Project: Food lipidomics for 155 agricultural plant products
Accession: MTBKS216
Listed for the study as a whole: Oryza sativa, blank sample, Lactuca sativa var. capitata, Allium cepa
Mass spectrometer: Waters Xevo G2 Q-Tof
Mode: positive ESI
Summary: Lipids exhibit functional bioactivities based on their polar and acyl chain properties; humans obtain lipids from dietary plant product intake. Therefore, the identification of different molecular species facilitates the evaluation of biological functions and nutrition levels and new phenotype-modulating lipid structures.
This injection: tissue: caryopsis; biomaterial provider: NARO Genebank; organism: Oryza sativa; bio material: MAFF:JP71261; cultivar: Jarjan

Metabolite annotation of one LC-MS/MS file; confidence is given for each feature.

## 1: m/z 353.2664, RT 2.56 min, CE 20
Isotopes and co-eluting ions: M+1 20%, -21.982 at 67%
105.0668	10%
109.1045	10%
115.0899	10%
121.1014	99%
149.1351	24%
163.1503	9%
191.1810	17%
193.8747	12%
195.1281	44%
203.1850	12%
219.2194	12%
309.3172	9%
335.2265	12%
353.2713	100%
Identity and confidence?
Not annotated.

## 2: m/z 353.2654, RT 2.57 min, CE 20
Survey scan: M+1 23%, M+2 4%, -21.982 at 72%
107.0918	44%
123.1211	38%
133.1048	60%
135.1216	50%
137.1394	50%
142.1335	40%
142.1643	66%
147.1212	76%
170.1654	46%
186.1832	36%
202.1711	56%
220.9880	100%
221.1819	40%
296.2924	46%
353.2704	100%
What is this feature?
Unassigned.

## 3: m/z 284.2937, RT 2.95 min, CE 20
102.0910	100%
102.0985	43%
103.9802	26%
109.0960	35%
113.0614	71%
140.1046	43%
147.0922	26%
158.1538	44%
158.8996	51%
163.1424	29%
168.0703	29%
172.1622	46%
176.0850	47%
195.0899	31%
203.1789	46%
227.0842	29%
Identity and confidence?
No annotation.

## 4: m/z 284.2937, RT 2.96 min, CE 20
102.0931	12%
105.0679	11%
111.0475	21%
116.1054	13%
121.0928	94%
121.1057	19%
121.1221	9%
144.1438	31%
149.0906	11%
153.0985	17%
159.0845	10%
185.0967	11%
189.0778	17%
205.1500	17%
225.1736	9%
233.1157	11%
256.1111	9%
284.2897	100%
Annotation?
Not annotated.

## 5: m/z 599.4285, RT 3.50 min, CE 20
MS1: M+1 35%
107.0867	1% [C8H11+]
119.0842	1%
177.0547	1% [C10H9O3+]
200.1555	3% [C15H20+•]
251.1658	1% [C15H23O3+]
251.1869	2% [C12H27O5+]
274.3264	2%
301.2217	2%
319.2393	2%
337.1886	1%
383.2052	1%
599.4309	100% [C35H60NaO6+ precursor]
Which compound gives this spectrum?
[M+Na]+ of C35H60O6: Daucosterol, CCC(CCC(C)C1CCC2C3CC=C4CC(OC5OC(CO)C(O)C(O)C5O)CCC4(C)C3CCC12C)C(C)C, or an isomer much like it. Likely class: Steroids and steroid derivatives. Another ion of the same compound would help confirm this. Estimated probability 0.91.

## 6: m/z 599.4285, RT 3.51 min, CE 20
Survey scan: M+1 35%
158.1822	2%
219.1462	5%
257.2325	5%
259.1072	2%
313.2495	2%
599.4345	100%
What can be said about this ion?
Unassigned.

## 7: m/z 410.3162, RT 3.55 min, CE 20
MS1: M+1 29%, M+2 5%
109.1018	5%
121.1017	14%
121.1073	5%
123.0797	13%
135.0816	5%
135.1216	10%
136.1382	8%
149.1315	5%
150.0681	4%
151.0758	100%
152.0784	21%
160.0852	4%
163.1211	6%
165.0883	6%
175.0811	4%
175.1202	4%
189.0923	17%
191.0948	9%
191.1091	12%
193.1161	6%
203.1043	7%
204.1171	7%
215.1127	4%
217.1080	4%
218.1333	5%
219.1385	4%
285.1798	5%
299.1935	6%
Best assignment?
No confident match or formula.

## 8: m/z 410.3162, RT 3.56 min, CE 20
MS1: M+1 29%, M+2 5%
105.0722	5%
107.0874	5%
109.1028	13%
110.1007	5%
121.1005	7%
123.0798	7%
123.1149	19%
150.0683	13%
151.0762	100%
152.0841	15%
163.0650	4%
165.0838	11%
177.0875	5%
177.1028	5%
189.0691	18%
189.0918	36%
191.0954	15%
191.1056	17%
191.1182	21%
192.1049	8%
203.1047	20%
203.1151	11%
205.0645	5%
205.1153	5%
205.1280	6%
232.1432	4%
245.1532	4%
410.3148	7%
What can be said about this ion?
No annotation.

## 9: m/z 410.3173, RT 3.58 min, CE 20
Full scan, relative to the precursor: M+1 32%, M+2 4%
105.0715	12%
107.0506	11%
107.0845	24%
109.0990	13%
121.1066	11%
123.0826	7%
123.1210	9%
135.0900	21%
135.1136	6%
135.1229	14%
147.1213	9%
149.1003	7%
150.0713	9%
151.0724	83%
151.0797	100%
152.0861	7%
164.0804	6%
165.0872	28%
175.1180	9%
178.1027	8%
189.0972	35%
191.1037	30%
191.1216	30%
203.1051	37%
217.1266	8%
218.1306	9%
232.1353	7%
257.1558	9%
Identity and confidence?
No confident match or formula.

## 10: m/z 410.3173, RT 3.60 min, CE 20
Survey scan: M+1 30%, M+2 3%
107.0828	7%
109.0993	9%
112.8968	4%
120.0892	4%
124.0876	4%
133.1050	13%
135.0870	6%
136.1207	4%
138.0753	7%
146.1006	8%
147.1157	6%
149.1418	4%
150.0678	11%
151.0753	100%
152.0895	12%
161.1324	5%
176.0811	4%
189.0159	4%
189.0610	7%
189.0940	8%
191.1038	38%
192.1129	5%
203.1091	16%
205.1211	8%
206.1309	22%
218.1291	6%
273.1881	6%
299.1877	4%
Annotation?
Not annotated.

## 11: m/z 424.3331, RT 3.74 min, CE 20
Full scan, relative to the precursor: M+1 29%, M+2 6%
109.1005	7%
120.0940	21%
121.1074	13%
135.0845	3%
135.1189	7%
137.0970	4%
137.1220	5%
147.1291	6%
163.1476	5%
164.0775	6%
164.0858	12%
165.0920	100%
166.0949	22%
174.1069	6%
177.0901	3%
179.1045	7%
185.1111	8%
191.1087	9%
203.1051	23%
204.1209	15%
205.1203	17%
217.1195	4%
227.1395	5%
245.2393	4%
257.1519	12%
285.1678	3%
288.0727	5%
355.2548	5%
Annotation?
No annotation.

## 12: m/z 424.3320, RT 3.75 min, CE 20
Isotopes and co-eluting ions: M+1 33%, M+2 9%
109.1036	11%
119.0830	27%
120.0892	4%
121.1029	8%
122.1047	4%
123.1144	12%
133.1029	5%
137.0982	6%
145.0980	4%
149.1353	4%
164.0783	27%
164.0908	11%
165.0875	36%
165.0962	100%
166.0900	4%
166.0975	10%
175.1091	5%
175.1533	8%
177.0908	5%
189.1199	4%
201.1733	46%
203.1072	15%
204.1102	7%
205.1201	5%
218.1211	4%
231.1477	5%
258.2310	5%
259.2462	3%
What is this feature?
Unknown.

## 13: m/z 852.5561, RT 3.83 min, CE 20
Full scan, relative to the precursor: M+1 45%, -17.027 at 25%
313.2779	3%
575.5029	100% [C37H67O4+]
576.5056	42%
577.5081	5%
Annotation?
Level 3: PI 34:2 | C43H79O13P | [M+NH4]+.

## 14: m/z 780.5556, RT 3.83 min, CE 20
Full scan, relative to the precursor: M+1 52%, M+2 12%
184.0739	100% [C5H15NO4P+]
184.1124	8% [C13H14N+]
What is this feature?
Fragments are those of a phosphatidylcholine. Mass fits PC 36:5, C44H78NO8P, as [M+H]+.

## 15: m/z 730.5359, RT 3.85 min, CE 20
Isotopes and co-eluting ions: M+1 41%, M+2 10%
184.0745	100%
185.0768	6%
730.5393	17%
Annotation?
Fragments are those of a phosphatidylcholine. Mass fits PC 32:2, C40H76NO8P, as [M+H]+.

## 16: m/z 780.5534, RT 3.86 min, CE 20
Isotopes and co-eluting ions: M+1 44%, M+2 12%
184.0738	100% [C5H15NO4P+]
780.5529	21% [C44H79NO8P+ precursor]
What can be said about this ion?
PC 36:5, C44H78NO8P, [M+H]+; phosphatidylcholine by its class-specific fragments.

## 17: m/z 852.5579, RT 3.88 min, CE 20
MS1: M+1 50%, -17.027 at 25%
312.0906	5%
575.5020	100% [C37H67O4+]
576.5034	44%
577.5060	8%
Identity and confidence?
Lipid: PI 34:2 (C43H79O13P, [M+NH4]+).

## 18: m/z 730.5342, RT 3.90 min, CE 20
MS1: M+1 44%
184.0740	100% [C5H15NO4P+]
185.0735	7%
Identity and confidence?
Fragments are those of a phosphatidylcholine. Mass fits PC 32:2, C40H76NO8P, as [M+H]+.

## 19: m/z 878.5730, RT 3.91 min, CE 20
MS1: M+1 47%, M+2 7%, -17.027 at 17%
263.2481	11%
601.5183	100% [C39H69O4+]
602.5170	38% [C38H68NO4+]
Annotation?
The ion is C45H85NO13P+. Likely class: Glycerophospholipids. Estimated probability 1.00.

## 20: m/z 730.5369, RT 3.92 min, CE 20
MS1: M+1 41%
184.0720	100% [C5H15NO4P+]
184.0811	32%
185.0754	11%
730.5391	20% [C40H77NO8P+ precursor]
Best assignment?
Fragments are those of a phosphatidylcholine. Mass fits PC 32:2, C40H76NO8P, as [M+H]+.

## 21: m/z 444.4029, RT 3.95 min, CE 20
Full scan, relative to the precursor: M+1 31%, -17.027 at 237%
119.0861	3%
121.0954	15%
131.0810	4%
139.1116	17% [C9H15O+]
140.1102	5%
149.0235	42%
150.0188	5%
185.1161	100% [C10H17O3+]
186.1171	14%
186.1308	4%
264.1341	16%
285.2141	4%
Which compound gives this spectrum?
C26H54NO4+; most likely C26H50O4 as [M+NH4]+. No structure assigned. Likely class: Fatty Acyls. Estimated probability 0.94.
Structure candidates for C26H50O4 [M+NH4]+, most likely first: bis (2ethylhexyl) sebacate, CCCCC(CC)COC(=O)CCCCCCCCC(=O)OCC(CC)CCCC (11%) | other (89%)

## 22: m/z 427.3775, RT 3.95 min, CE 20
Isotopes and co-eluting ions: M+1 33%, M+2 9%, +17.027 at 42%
107.0844	7% [C8H11+]
111.0426	4%
121.1019	64% [C9H13+]
123.1124	4%
139.1113	37% [C9H15O+]
140.1127	7%
163.1055	3%
164.1080	4%
165.0584	4%
165.0897	21%
173.1362	4%
177.0874	12%
185.1180	100% [C10H17O3+]
186.1186	9%
216.0321	3%
232.1515	7%
265.8370	5%
369.1287	3%
369.9141	5%
409.4591	3%
Which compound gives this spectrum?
C26H51O4+; most likely C26H50O4 as [M+H]+. No structure assigned. Likely class: Fatty Acyls. Estimated probability 0.94.
Structure candidates for C26H50O4 [M+H]+, most likely first: bis (2ethylhexyl) sebacate, CCCCC(CC)COC(=O)CCCCCCCCC(=O)OCC(CC)CCCC (8%) | Dioctyl sebacate, CCCCCCCCOC(=O)CCCCCCCCC(=O)OCCCCCCCC (5%) | other (87%)
